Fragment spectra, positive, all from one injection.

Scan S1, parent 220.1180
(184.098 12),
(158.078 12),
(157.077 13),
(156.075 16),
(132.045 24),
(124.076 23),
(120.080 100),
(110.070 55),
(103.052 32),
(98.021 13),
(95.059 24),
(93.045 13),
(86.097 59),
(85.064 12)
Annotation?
Composition C9H18NO5+; not identified further. Eluted at 1.4 min.
Fragment ions: 85.064 C5H9O+ | 86.097 C5H12N+ | 120.080 C8H10N+ | 124.076 C7H10NO+ (loss of C2H8O4) | 132.045 C8H6NO+ (loss of CH12O4) | 184.098 C9H14NO3+ (loss of 2 H2O)

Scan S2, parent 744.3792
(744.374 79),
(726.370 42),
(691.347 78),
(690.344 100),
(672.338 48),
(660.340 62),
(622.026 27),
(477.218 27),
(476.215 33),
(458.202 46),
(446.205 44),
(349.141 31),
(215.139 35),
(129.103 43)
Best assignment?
Level 4: C41H50FN5O7 | [M+H]+. Eluted at 1.9 min.
Fragment ions: 129.103 C6H13N2O+ | 215.139 C10H19N2O3+ | 458.202 C22H28N5O6+ | 690.344 C41H45FN5O4+ (loss of 3 H2O) | 726.370 C41H49FN5O6+ (loss of H2O) | 744.374 C41H51FN5O7+ precursor

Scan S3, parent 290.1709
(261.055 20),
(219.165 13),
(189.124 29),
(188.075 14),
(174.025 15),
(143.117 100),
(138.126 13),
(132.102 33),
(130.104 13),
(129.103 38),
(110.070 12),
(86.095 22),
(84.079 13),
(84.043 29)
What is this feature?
Composition C12H24N3O5+; not identified further. Eluted at 2.0 min.
Fragment ions: 110.070 C5H8N3+ | 129.103 C6H13N2O+ | 132.102 C6H14NO2+ | 143.117 C7H15N2O+ | 189.124 C8H17N2O3+

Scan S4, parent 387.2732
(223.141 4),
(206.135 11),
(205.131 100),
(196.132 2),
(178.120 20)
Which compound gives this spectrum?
Composition C20H36N4NaO2+; not identified further. Eluted at 3.4 min.
Fragment ions: 178.120 C9H17NNaO+ | 205.131 C10H18N2NaO+

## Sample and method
Source: Cutibacterium acnes
Mass spectrometer: maXis
Method: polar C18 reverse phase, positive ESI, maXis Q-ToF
Extract: methanol
Material: bacterial culture
Strain: Propionibacterium acnes HL060PA1
Time: 72 h anaerobic incubation
Medium: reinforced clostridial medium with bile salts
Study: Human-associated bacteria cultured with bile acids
